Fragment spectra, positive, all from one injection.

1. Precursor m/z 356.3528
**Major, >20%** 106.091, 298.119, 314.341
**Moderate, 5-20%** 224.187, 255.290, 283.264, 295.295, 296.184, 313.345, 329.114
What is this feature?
Ion formula C22H46NO2+; adduct and structure open. Eluted at 1953 s.
Annotated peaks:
314.341 C20H44NO+
283.264 C18H35O2+

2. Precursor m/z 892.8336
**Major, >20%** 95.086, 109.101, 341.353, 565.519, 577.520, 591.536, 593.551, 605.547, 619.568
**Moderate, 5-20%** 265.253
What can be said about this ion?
triacylglycerol; TG 53:1; C56H106O6; [M+NH4]+. Eluted at 1729 s.
Annotated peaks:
619.568 C40H75O4+
593.551 C38H73O4+
591.536 C38H71O4+
577.520 C37H69O4+
565.519 C36H69O4+
265.253 C18H33O+
109.101 C8H13+
95.086 C7H11+

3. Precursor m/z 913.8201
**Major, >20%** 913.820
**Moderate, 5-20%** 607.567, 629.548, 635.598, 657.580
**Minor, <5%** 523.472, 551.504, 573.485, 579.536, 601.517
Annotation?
Likely formula C57H110O6 ([M+Na]+, ion C57H110NaO6+). Class: Glycerolipids. Eluted at 1776 s.
Annotated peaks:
913.820 precursor
657.580 C41H78NaO4+
629.548 C39H74NaO4+
601.517 C37H70NaO4+
579.536 C37H71O4+
573.485 C35H66NaO4+

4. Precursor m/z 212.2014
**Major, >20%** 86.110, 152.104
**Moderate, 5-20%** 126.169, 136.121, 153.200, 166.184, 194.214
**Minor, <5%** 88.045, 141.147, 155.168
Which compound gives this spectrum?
Ion formula C13H26NO+; adduct and structure open. Eluted at 2005 s.

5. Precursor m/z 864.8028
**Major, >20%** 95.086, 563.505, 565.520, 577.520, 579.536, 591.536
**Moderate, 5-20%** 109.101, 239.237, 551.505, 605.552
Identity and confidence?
Lipid: TG 51:1 (C54H102O6, [M+NH4]+). Eluted at 1710 s.
Annotated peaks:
605.552 C39H73O4+
591.536 C38H71O4+
579.536 C37H71O4+
577.520 C37H69O4+
565.520 C36H69O4+
563.505 C36H67O4+
551.505 C35H67O4+
239.237 C16H31O+
109.101 C8H13+
95.086 C7H11+

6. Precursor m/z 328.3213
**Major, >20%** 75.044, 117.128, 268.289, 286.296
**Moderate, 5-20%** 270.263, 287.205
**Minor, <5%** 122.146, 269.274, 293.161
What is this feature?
Ion formula C20H42NO2+; adduct and structure open. Eluted at 1868 s.
Annotated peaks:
117.128 C7H17O+
75.044 C3H7O2+

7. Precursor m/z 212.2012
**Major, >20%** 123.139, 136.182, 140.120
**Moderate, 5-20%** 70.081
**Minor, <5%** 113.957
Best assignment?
Ion formula C13H26NO+; adduct and structure open. Eluted at 1837 s.

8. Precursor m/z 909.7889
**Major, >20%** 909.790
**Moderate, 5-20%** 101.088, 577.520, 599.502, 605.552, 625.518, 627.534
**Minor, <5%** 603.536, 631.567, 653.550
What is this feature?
Likely formula C57H106O6 ([M+Na]+, ion C57H106NaO6+). Class: Glycerolipids. Eluted at 1718 s.
Annotated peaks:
909.790 precursor
653.550 C41H74NaO4+
631.567 C41H75O4+
625.518 C39H70NaO4+
605.552 C39H73O4+
603.536 C39H71O4+
577.520 C37H69O4+

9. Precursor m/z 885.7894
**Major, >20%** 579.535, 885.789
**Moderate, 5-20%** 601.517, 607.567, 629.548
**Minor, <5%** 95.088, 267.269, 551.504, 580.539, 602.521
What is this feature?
Likely formula C55H106O6 ([M+Na]+, ion C55H106NaO6+). Class: Glycerolipids. Eluted at 1750 s.
Annotated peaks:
885.789 precursor
629.548 C39H74NaO4+
601.517 C37H70NaO4+
267.269 C18H35O+

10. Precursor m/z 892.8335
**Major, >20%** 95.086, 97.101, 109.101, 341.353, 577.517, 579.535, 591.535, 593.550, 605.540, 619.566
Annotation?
Ion formula C56H110NO6+; adduct and structure open. Class: Glycerolipids. Eluted at 1739 s.
Annotated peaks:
619.566 C40H75O4+
605.540 C38H71NO4+•
593.550 C38H73O4+
591.535 C38H71O4+
579.535 C37H71O4+
109.101 C8H13+
97.101 C7H13+
95.086 C7H11+

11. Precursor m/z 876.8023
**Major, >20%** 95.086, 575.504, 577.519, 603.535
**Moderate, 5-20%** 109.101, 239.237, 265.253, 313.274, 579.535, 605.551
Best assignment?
[M+NH4]+ of TG 52:2, C55H102O6 (rule-based lipid annotation). Eluted at 1706 s.
Annotated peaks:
605.551 C39H73O4+
603.535 C39H71O4+
579.535 C37H71O4+
577.519 C37H69O4+
575.504 C37H67O4+
313.274 C19H37O3+
265.253 C18H33O+
239.237 C16H31O+
109.101 C8H13+
95.086 C7H11+

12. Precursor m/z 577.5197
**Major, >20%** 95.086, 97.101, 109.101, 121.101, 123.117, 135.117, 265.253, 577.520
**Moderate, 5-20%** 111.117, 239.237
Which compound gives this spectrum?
Ion formula C37H69O4+; adduct and structure open. Eluted at 1731 s.
Annotated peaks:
577.520 precursor
265.253 C18H33O+
239.237 C16H31O+
135.117 C10H15+
123.117 C9H15+
121.101 C9H13+
111.117 C8H15+
109.101 C8H13+
97.101 C7H13+
95.086 C7H11+

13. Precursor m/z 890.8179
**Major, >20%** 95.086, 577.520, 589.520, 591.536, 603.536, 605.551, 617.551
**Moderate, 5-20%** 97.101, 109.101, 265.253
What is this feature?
triacylglycerol; TG 53:2; C56H104O6; [M+NH4]+. Eluted at 1712 s.
Annotated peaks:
617.551 C40H73O4+
605.551 C39H73O4+
603.536 C39H71O4+
591.536 C38H71O4+
589.520 C38H69O4+
577.520 C37H69O4+
265.253 C18H33O+
109.101 C8H13+
97.101 C7H13+
95.086 C7H11+

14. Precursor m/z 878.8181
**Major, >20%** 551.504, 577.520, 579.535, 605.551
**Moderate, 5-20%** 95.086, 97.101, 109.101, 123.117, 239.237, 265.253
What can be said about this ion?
Lipid: TG 52:1 (C55H104O6, [M+NH4]+). Eluted at 1718 s.
Annotated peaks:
605.551 C39H73O4+
579.535 C37H71O4+
577.520 C37H69O4+
551.504 C35H67O4+
265.253 C18H33O+
239.237 C16H31O+
123.117 C9H15+
109.101 C8H13+
97.101 C7H13+
95.086 C7H11+

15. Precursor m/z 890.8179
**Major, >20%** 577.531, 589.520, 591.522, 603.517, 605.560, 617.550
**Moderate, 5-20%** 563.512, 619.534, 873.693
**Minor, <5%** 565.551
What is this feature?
Ion formula C56H108NO6+; adduct and structure open. Class: Glycerolipids. Eluted at 1712 s.
Annotated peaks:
617.550 C40H73O4+
591.522 C37H69NO4+•
589.520 C38H69O4+

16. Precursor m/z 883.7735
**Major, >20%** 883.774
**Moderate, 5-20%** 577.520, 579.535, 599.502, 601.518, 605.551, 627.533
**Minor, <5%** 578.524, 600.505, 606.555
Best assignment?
Likely formula C55H104O6 ([M+Na]+, ion C55H104NaO6+). Class: Glycerolipids. Eluted at 1720 s.
Annotated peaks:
883.774 precursor
627.533 C39H72NaO4+
601.518 C37H70NaO4+
599.502 C37H68NaO4+
577.520 C37H69O4+

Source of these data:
Sample origin: Homo sapiens
Instrument: LTQ Orbitrap Velos
Material: cells
Treatment: empty vector control (PLVX)
Time: 48 h
Strain: HEK293T
Project: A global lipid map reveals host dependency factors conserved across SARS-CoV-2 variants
